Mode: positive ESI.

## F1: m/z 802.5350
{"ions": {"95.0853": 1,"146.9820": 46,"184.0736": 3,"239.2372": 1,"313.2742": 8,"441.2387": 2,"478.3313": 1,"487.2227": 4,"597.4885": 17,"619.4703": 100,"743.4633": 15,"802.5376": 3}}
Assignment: Likely formula C44H78NO8P ([M+Na]+, ion C44H78NNaO8P+). Likely class: Glycerophospholipids. Confidence 0.99. RT 1037 s.
Fragment ions: m/z 146.9820 C2H5NaO4P+ | m/z 313.2742 C19H37O3+ | m/z 487.2227 C25H37NaO6P+ | m/z 597.4885 C39H65O4+ | m/z 743.4633 C41H69NaO8P+ (C3H9N lost) | m/z 802.5376 precursor

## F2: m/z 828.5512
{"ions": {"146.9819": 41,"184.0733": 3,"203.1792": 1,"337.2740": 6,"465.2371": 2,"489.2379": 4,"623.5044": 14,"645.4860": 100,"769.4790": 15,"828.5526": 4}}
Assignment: Likely formula C46H80NO8P ([M+Na]+, ion C46H80NNaO8P+). Likely class: Glycerophospholipids. Confidence 0.99. RT 1039 s.
Fragment ions: m/z 146.9819 C2H5NaO4P+ | m/z 337.2740 C21H37O3+ | m/z 623.5044 C41H67O4+ | m/z 769.4790 C43H71NaO8P+ (C3H9N lost) | m/z 828.5526 precursor

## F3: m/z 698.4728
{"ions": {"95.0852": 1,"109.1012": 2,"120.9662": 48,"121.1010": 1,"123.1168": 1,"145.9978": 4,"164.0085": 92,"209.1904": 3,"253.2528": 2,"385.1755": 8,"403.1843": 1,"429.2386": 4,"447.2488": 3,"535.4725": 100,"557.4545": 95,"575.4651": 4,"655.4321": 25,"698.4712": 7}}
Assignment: Likely formula C36H70NO8P ([M+Na]+, ion C36H70NNaO8P+). Likely class: Glycerophospholipids. Confidence 0.99. RT 1079 s.
Fragment ions: m/z 145.9978 C2H6NNaO3P+ | m/z 164.0085 C2H8NNaO4P+ | m/z 385.1755 C17H31NaO6P+ | m/z 535.4725 C34H63O4+ (C2H7NNaO4P lost) | m/z 557.4545 C34H62NaO4+ (C2H8NO4P lost) | m/z 655.4321 C34H65NaO8P+ (C2H5N lost) | m/z 698.4712 precursor

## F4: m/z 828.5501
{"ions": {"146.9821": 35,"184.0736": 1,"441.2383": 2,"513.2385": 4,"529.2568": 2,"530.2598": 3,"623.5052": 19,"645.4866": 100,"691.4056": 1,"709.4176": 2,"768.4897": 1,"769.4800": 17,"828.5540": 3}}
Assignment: Likely formula C46H80NO8P ([M+Na]+, ion C46H80NNaO8P+). Likely class: Glycerophospholipids. Confidence 0.98. RT 1097 s.
Fragment ions: m/z 146.9821 C2H5NaO4P+ | m/z 513.2385 C27H39NaO6P+ | m/z 623.5052 C41H67O4+ | m/z 769.4800 C43H71NaO8P+ (C3H9N lost) | m/z 828.5540 precursor

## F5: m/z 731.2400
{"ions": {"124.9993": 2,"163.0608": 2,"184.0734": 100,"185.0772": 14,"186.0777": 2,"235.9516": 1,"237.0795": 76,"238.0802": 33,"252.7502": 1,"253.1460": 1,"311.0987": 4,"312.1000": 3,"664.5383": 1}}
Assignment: No confident match or formula. RT 1113 s.

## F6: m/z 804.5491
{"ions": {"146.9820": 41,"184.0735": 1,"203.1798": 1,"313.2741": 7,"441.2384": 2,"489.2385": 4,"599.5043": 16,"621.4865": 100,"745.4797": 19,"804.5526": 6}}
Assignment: Likely formula C44H80NO8P ([M+Na]+, ion C44H80NNaO8P+). Likely class: Glycerophospholipids. Confidence 0.95. RT 1117 s.
Fragment ions: m/z 146.9820 C2H5NaO4P+ | m/z 313.2741 C19H37O3+ | m/z 489.2385 C25H39NaO6P+ | m/z 599.5043 C39H67O4+ | m/z 745.4797 C41H71NaO8P+ (C3H9N lost) | m/z 804.5526 precursor

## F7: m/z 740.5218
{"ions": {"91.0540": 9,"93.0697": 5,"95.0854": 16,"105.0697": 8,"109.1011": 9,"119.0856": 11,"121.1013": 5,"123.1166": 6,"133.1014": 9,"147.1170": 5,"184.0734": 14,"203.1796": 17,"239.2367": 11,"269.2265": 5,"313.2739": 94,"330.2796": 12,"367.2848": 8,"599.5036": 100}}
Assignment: Ion formula C41H75NO8P+; adduct and structure open. Likely class: Glycerophospholipids. Confidence 1.00. RT 1151 s.
Fragment ions: m/z 91.0540 C7H7+ | m/z 93.0697 C7H9+ | m/z 95.0854 C7H11+ | m/z 105.0697 C8H9+ | m/z 109.1011 C8H13+ | m/z 119.0856 C9H11+ | m/z 121.1013 C9H13+ | m/z 123.1166 C9H15+ | m/z 133.1014 C10H13+ | m/z 147.1170 C11H15+ | m/z 184.0734 C5H15NO4P+ | m/z 203.1796 C15H23+ | m/z 239.2367 C16H31O+ | m/z 269.2265 C20H29+ | m/z 313.2739 C19H37O3+ | m/z 330.2796 C22H36NO+ | m/z 367.2848 C22H39O4+ | m/z 599.5036 C39H67O4+ (C2H8NO4P lost)

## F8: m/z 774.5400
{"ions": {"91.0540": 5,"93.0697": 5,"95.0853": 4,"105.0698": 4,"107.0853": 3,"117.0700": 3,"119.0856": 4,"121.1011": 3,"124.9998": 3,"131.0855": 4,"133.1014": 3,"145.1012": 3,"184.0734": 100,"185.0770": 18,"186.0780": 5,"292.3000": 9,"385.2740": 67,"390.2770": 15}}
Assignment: Ion formula C45H77NO7P+; adduct and structure open. Likely class: Glycerophospholipids. Confidence 0.99. RT 1186 s.
Fragment ions: m/z 91.0540 C7H7+ | m/z 93.0697 C7H9+ | m/z 105.0698 C8H9+ | m/z 119.0856 C9H11+ | m/z 131.0855 C10H11+ | m/z 184.0734 C5H15NO4P+ | m/z 292.3000 C20H38N+ | m/z 385.2740 C25H37O3+ | m/z 390.2770 C20H41NO4P+

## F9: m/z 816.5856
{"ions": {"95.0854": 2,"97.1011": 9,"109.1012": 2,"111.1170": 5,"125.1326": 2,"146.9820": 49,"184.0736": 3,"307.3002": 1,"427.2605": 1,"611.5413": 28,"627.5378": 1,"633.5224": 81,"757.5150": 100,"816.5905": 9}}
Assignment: Likely formula C46H84NO7P ([M+Na]+, ion C46H84NNaO7P+). Likely class: Glycerophospholipids. Confidence 0.95. RT 1201 s.
Fragment ions: m/z 97.1011 C7H13+ | m/z 111.1170 C8H15+ | m/z 146.9820 C2H5NaO4P+ | m/z 611.5413 C41H71O3+ | m/z 757.5150 C43H75NaO7P+ (C3H9N lost) | m/z 816.5905 precursor

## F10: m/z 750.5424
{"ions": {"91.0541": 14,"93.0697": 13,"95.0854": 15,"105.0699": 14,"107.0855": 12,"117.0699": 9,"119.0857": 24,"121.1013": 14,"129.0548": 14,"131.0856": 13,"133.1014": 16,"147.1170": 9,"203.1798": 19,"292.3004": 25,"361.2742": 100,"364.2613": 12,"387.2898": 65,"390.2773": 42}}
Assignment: Ion formula C43H77NO7P+; adduct and structure open. Likely class: Glycerophospholipids. Confidence 1.00. RT 1213 s.
Fragment ions: m/z 91.0541 C7H7+ | m/z 93.0697 C7H9+ | m/z 95.0854 C7H11+ | m/z 105.0699 C8H9+ | m/z 107.0855 C8H11+ | m/z 117.0699 C9H9+ | m/z 119.0857 C9H11+ | m/z 121.1013 C9H13+ | m/z 129.0548 C6H9O3+ | m/z 131.0856 C10H11+ | m/z 133.1014 C10H13+ | m/z 147.1170 C11H15+ | m/z 203.1798 C15H23+ | m/z 292.3004 C20H38N+ | m/z 361.2742 C23H37O3+ | m/z 364.2613 C18H39NO4P+ | m/z 387.2898 C25H39O3+ | m/z 390.2773 C20H41NO4P+

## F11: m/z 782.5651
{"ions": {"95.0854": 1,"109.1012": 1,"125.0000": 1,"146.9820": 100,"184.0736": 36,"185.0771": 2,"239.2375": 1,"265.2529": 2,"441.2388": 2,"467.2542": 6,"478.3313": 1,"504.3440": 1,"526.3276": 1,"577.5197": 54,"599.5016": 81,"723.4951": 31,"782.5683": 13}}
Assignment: [M+Na]+ of PC 34:1, C42H82NO8P. Confidence 0.97. RT 1217 s.
Fragment ions: m/z 146.9820 C2H5NaO4P+ | m/z 467.2542 C23H41NaO6P+ | m/z 577.5197 C37H69O4+ | m/z 723.4951 C39H73NaO8P+ (C3H9N lost) | m/z 782.5683 precursor

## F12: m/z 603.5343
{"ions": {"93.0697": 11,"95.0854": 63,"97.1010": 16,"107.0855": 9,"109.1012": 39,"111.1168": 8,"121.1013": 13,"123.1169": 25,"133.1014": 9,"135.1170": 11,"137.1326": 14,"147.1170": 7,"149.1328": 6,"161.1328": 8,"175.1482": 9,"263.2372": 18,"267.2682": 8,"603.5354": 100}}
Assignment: Likely formula C39H72O5 ([M+H-H2O]+, ion C39H71O4+). Likely class: Glycerolipids. Confidence 0.92. RT 1273 s.
Fragment ions: m/z 93.0697 C7H9+ | m/z 95.0854 C7H11+ | m/z 97.1010 C7H13+ | m/z 107.0855 C8H11+ | m/z 109.1012 C8H13+ | m/z 111.1168 C8H15+ | m/z 121.1013 C9H13+ | m/z 123.1169 C9H15+ | m/z 133.1014 C10H13+ | m/z 135.1170 C10H15+ | m/z 137.1326 C10H17+ | m/z 147.1170 C11H15+ | m/z 149.1328 C11H17+ | m/z 161.1328 C12H17+ | m/z 175.1482 C13H19+ | m/z 263.2372 C18H31O+ | m/z 267.2682 C18H35O+ | m/z 603.5354 precursor

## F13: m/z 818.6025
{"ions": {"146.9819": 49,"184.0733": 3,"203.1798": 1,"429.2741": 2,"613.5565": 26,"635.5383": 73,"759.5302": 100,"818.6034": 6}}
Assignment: Likely formula C46H86NO7P ([M+Na]+, ion C46H86NNaO7P+). Likely class: Glycerophospholipids. Confidence 0.99. RT 1302 s.
Fragment ions: m/z 146.9819 C2H5NaO4P+ | m/z 613.5565 C41H73O3+ | m/z 759.5302 C43H77NaO7P+ (C3H9N lost) | m/z 818.6034 precursor

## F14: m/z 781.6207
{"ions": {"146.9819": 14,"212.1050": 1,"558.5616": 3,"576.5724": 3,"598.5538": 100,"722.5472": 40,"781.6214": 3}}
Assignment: Likely formula C43H87N2O6P ([M+Na]+, ion C43H87N2NaO6P+). Likely class: Sphingolipids. Confidence 0.95. RT 1324 s.
Fragment ions: m/z 146.9819 C2H5NaO4P+ | m/z 722.5472 C40H78NNaO6P+ (C3H9N lost) | m/z 781.6214 precursor

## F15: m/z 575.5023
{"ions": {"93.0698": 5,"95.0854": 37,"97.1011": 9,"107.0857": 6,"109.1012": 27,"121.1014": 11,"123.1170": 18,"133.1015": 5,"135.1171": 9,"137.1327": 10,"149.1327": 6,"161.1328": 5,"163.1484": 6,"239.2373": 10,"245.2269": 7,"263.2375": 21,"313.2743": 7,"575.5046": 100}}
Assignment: Ion formula C37H67O4+; adduct and structure open. Likely class: Glycerolipids. Confidence 0.99. RT 1336 s.
Fragment ions: m/z 93.0698 C7H9+ | m/z 95.0854 C7H11+ | m/z 97.1011 C7H13+ | m/z 107.0857 C8H11+ | m/z 109.1012 C8H13+ | m/z 121.1014 C9H13+ | m/z 123.1170 C9H15+ | m/z 133.1015 C10H13+ | m/z 135.1171 C10H15+ | m/z 137.1327 C10H17+ | m/z 149.1327 C11H17+ | m/z 161.1328 C12H17+ | m/z 163.1484 C12H19+ | m/z 239.2373 C16H31O+ | m/z 245.2269 C18H29+ | m/z 263.2375 C18H31O+ | m/z 313.2743 C19H37O3+ | m/z 575.5046 precursor

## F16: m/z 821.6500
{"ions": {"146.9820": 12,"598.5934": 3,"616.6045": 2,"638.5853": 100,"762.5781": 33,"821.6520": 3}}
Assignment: Likely formula C46H91N2O6P ([M+Na]+, ion C46H91N2NaO6P+). Likely class: Sphingolipids. Confidence 0.99. RT 1368 s.
Fragment ions: m/z 146.9820 C2H5NaO4P+ | m/z 762.5781 C43H82NNaO6P+ (C3H9N lost) | m/z 821.6520 precursor

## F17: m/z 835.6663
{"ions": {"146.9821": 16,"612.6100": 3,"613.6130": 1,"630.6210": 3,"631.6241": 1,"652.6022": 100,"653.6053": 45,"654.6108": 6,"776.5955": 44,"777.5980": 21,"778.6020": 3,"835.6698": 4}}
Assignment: [M+Na]+ of SM 42:2;O2, C47H93N2O6P. Confidence 1.00. RT 1386 s.
Fragment ions: m/z 146.9821 C2H5NaO4P+ | m/z 776.5955 C44H84NNaO6P+ (C3H9N lost) | m/z 835.6698 precursor

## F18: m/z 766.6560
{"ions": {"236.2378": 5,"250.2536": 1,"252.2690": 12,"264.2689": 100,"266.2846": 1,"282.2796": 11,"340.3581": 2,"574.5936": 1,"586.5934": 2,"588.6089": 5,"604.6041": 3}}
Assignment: Likely formula C46H89NO8 ([M+H-H2O]+, ion C46H88NO7+). Likely class: Sphingolipids. Confidence 0.99. RT 1410 s.
Fragment ions: m/z 236.2378 C16H30N+ | m/z 252.2690 C17H34N+ | m/z 264.2689 C18H34N+ | m/z 282.2796 C18H36NO+ | m/z 588.6089 C40H78NO+ (C6H10O6 lost)

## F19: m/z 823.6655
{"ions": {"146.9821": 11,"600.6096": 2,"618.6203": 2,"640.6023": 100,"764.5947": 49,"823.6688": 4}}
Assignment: Likely formula C46H93N2O6P ([M+Na]+, ion C46H93N2NaO6P+). Likely class: Sphingolipids. Confidence 0.92. RT 1422 s.
Fragment ions: m/z 146.9821 C2H5NaO4P+ | m/z 764.5947 C43H84NNaO6P+ (C3H9N lost) | m/z 823.6688 precursor

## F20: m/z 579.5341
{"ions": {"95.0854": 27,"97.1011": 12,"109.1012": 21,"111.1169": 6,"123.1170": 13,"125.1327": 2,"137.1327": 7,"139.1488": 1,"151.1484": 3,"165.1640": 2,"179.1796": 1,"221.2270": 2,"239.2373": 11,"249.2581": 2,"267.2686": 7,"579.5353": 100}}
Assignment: Ion formula C37H71O4+; adduct and structure open. Likely class: Glycerolipids. Confidence 1.00. RT 1446 s.
Fragment ions: m/z 95.0854 C7H11+ | m/z 97.1011 C7H13+ | m/z 109.1012 C8H13+ | m/z 111.1169 C8H15+ | m/z 123.1170 C9H15+ | m/z 125.1327 C9H17+ | m/z 137.1327 C10H17+ | m/z 151.1484 C11H19+ | m/z 165.1640 C12H21+ | m/z 221.2270 C16H29+ | m/z 239.2373 C16H31O+ | m/z 249.2581 C18H33+ | m/z 267.2686 C18H35O+ | m/z 579.5353 precursor

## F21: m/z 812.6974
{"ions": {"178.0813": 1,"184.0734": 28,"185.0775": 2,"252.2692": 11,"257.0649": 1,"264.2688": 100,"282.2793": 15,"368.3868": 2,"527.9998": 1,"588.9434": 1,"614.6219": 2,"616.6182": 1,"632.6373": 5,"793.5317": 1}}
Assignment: [M+H]+ of HexCer 18:1;O2/24:0, C48H93NO8 (rule-based lipid annotation). RT 1462 s.
Fragment ions: m/z 252.2692 C17H34N+ | m/z 264.2688 C18H34N+ | m/z 282.2793 C18H36NO+

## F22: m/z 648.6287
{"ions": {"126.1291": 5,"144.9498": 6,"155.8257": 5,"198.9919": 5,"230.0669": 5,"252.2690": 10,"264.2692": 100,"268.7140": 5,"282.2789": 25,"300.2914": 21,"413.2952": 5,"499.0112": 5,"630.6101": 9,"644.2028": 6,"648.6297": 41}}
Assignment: ceramide; Cer 18:1;O2/24:1; C42H81NO3; [M+H]+. RT 1463 s.
Fragment ions: m/z 252.2690 C17H34N+ | m/z 264.2692 C18H34N+ | m/z 282.2789 C18H36NO+ | m/z 648.6297 precursor

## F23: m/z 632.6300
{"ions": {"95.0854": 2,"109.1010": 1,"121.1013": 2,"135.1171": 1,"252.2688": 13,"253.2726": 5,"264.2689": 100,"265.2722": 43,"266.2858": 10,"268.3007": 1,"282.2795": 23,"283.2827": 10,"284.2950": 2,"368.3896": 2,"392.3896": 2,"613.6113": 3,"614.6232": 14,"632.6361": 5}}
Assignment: Fragments are those of a ceramide. Mass fits Cer 18:1;O2/24:0, C42H83NO3, as [M+H-H2O]+. RT 1465 s.
Fragment ions: m/z 252.2688 C17H34N+ | m/z 264.2689 C18H34N+ | m/z 282.2795 C18H36NO+ | m/z 614.6232 C42H80NO+ (H2O lost) | m/z 632.6361 precursor

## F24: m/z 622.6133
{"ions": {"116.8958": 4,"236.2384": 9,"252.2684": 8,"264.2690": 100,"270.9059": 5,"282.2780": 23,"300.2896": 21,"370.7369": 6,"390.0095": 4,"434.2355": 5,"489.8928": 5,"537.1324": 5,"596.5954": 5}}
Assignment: Head-group and chain ions give ceramide: Cer 18:1;O2/22:0, C40H79NO3, [M+H]+. RT 1467 s.
Fragment ions: m/z 236.2384 C16H30N+ | m/z 252.2684 C17H34N+ | m/z 264.2690 C18H34N+ | m/z 300.2896 C18H38NO2+ | m/z 596.5954 C38H78NO3+ (C2H2 lost)

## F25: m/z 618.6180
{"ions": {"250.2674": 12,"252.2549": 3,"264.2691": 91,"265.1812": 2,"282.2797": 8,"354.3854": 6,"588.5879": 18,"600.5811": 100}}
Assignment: ceramide; Cer 18:1;O2/23:0; C41H81NO3; [M+H-H2O]+. Double-bond positions are not determined. RT 1491 s.
Fragment ions: m/z 264.2691 C18H34N+ | m/z 282.2797 C18H36NO+

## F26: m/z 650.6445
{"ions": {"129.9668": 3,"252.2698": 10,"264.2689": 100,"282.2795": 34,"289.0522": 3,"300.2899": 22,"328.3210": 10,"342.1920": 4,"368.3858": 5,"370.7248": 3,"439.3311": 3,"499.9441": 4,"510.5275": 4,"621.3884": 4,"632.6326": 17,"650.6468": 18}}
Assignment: ceramide; Cer 18:1;O2/24:0; C42H83NO3; [M+H]+. RT 1513 s.
Fragment ions: m/z 252.2698 C17H34N+ | m/z 264.2689 C18H34N+ | m/z 282.2795 C18H36NO+ | m/z 300.2899 C18H38NO2+ | m/z 328.3210 C20H42NO2+ | m/z 632.6326 C42H82NO2+ (H2O lost) | m/z 650.6468 precursor

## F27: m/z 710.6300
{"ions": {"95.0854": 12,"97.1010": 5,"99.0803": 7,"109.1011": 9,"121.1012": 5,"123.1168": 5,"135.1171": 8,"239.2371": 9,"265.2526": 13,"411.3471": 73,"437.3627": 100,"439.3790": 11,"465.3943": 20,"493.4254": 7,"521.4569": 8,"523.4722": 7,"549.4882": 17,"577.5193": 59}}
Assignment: Lipid: TG 40:1 (C43H80O6, [M+NH4]+). Only the total of carbons and double bonds is known. RT 1518 s.
Fragment ions: m/z 95.0854 C7H11+ | m/z 97.1010 C7H13+ | m/z 99.0803 C6H11O+ | m/z 109.1011 C8H13+ | m/z 121.1012 C9H13+ | m/z 123.1168 C9H15+ | m/z 135.1171 C10H15+ | m/z 239.2371 C16H31O+ | m/z 265.2526 C18H33O+ | m/z 411.3471 C25H47O4+ | m/z 437.3627 C27H49O4+ | m/z 439.3790 C27H51O4+ | m/z 465.3943 C29H53O4+ | m/z 493.4254 C31H57O4+ | m/z 521.4569 C33H61O4+ (C10H23NO2 lost) | m/z 523.4722 C33H63O4+ (C10H21NO2 lost) | m/z 549.4882 C35H65O4+ (C8H19NO2 lost) | m/z 577.5193 C37H69O4+ (C6H15NO2 lost)

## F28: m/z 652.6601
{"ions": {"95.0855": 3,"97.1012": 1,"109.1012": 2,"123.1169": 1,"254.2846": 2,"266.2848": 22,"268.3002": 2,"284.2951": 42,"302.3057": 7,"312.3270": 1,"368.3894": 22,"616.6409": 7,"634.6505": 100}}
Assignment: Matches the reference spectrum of Cer 42:0;O2: C42H85NO3, ion [M+H]+. (ceramide). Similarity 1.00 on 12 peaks. RT 1531 s.
Fragment ions: m/z 95.0855 C7H11+ | m/z 97.1012 C7H13+ | m/z 109.1012 C8H13+ | m/z 123.1169 C9H15+ | m/z 254.2846 C17H36N+ | m/z 266.2848 C18H36N+ | m/z 268.3002 C18H38N+ | m/z 284.2951 C18H38NO+ | m/z 302.3057 C18H40NO2+ | m/z 312.3270 C20H42NO+ | m/z 368.3894 C24H50NO+ | m/z 616.6409 C42H82NO+ (2 H2O lost) | m/z 634.6505 C42H84NO2+ (H2O lost)

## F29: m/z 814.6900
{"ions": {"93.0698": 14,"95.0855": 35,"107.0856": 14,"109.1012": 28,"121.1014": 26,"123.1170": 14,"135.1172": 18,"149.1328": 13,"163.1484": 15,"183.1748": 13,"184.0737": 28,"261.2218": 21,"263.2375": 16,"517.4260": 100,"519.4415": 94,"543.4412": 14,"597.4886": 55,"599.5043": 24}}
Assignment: triacylglycerol; TG 48:5; C51H88O6; [M+NH4]+. Only the total of carbons and double bonds is known. RT 1536 s.
Fragment ions: m/z 93.0698 C7H9+ | m/z 95.0855 C7H11+ | m/z 107.0856 C8H11+ | m/z 109.1012 C8H13+ | m/z 121.1014 C9H13+ | m/z 123.1170 C9H15+ | m/z 135.1172 C10H15+ | m/z 149.1328 C11H17+ | m/z 163.1484 C12H19+ | m/z 183.1748 C12H23O+ | m/z 261.2218 C18H29O+ | m/z 263.2375 C18H31O+ | m/z 517.4260 C33H57O4+ | m/z 519.4415 C33H59O4+ | m/z 543.4412 C35H59O4+ | m/z 597.4886 C39H65O4+ | m/z 599.5043 C39H67O4+

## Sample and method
Instrument: LTQ Velos ETD
Method: LC-MS/MS lipidomics, positive mode
Run type: pooled QC
Title: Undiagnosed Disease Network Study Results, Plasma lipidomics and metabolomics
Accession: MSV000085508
